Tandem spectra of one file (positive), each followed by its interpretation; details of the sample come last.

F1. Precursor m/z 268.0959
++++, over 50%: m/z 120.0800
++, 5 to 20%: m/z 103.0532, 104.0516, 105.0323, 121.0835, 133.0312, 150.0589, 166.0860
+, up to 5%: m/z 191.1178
Ion C13H18NO3S+, likely [M+H]+ of C13H17NO3S; structure open. Class: Carboxylic acids and derivatives. Estimated probability 0.95. Eluted at 6.0 min.
Peak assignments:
166.0860 = C9H12NO2+
150.0589 = C5H12NO2S+
133.0312 = C5H9O2S+
105.0323 = C7H5O+
104.0516 = C4H10NS+
103.0532 = C8H7+
Candidates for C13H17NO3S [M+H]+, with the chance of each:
CC(CS)C(=O)NC(Cc1ccccc1)C(=O)O: 0.21
none of these: 0.79

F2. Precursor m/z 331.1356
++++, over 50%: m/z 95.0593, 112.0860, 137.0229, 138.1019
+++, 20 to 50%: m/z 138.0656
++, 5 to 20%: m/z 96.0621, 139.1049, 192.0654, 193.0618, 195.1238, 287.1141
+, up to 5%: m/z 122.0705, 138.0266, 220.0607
Ion C16H19N4O4+, likely [M+H]+ of C16H18N4O4; structure open. Class: Carboxylic acids and derivatives. Estimated probability 0.92. Eluted at 4.8 min.
Peak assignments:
287.1141 = C14H15N4O3+
220.0607 = C11H10NO4+
195.1238 = C9H15N4O+
192.0654 = C10H10NO3+
138.1019 = C7H12N3+
138.0656 = C6H8N3O+
137.0229 = C7H5O3+
122.0705 = C6H8N3+
112.0860 = C5H10N3+
95.0593 = C5H7N2+
Candidates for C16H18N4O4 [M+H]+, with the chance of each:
CC1OC(c2cccc(O)c2O)=NC1C(=O)NCCc1cnc[nH]1: 0.15
none of these: 0.85

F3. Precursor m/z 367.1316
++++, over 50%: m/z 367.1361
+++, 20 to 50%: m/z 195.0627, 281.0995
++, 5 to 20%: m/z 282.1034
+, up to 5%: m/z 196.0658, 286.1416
The ion is C16H24NaO8+. Estimated probability 0.97. Eluted at 7.5 min.

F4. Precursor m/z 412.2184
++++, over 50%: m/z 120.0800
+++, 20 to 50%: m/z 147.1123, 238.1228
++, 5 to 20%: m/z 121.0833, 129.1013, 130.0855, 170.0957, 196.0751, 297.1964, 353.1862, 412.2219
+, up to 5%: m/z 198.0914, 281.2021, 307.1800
Ion C23H30N3O4+, likely [M+H]+ of C23H29N3O4; structure open. Class: Carboxylic acids and derivatives. Estimated probability 0.95. Eluted at 5.7 min.
Peak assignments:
412.2219 = C23H30N3O4+ precursor
353.1862 = C21H25N2O3+
307.1800 = C20H23N2O+
297.1964 = C19H25N2O+
281.2021 = C19H25N2+
238.1228 = C16H16NO+
198.0914 = C13H12NO+
196.0751 = C13H10NO+
170.0957 = C12H12N+
147.1123 = C6H15N2O2+
130.0855 = C6H12NO2+
129.1013 = C6H13N2O+

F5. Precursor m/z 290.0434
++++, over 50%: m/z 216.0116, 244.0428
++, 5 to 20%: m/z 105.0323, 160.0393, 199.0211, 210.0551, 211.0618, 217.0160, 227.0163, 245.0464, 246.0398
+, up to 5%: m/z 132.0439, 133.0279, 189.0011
Ion C14H12NO4S+, likely [M+H]+ of C14H11NO4S; structure open. Class: Naphthalenes. Estimated probability 0.99. Eluted at 6.8 min.
Peak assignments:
244.0428 = C13H10NO2S+
227.0163 = C13H7O2S+
216.0116 = C11H6NO2S+
199.0211 = C12H7OS+
160.0393 = C9H6NO2+
133.0279 = C8H5O2+
105.0323 = C7H5O+
Candidates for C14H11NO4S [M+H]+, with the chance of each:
O=C1C2=C(SCCC(C(=O)O)N2)C(=O)c2ccccc21 (in silico): 0.20
none of these: 0.80

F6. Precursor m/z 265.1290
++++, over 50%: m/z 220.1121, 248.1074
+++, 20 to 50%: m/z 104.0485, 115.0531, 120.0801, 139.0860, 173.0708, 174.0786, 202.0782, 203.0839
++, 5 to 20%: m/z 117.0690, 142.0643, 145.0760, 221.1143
Ion C17H17N2O+, likely [M+H]+ of C17H16N2O; structure open. Estimated probability 0.97. Eluted at 7.7 min.
Peak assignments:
248.1074 = C17H14NO+
220.1121 = C16H14N+
203.0839 = C16H11+
173.0708 = C10H9N2O+
145.0760 = C9H9N2+
142.0643 = C10H8N+
139.0860 = C7H11N2O+
117.0690 = C9H9+
115.0531 = C9H7+
104.0485 = C7H6N+

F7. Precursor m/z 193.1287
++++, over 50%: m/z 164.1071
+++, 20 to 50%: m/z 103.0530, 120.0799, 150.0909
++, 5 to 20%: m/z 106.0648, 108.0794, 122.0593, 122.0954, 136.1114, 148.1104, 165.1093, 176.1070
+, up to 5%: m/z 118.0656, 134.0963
Unassigned. Eluted at 4.4 min.

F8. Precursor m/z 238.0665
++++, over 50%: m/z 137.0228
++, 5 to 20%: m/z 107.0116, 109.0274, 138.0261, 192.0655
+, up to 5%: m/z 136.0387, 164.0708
Ion C11H12NO5+, likely [M+H]+ of C11H11NO5; structure open. Class: Carboxylic acids and derivatives. Estimated probability 0.98. Eluted at 4.7 min.
Peak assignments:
192.0655 = C10H10NO3+
137.0228 = C7H5O3+
109.0274 = C6H5O2+
Candidates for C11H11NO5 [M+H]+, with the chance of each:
CC1OC(c2cccc(O)c2O)=NC1C(=O)O: 0.19
none of these: 0.81

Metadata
Sample origin: Photorhabdus or Xenorhabdus
Acquired on: impact
Preparation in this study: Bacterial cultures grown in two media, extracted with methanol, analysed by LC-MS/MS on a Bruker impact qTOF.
Extract: methanol
Method: Bruker impact qTOF LC-MS/MS
Material: bacterial culture extract
Dataset: PhotoXeno Thai screen
Keywords: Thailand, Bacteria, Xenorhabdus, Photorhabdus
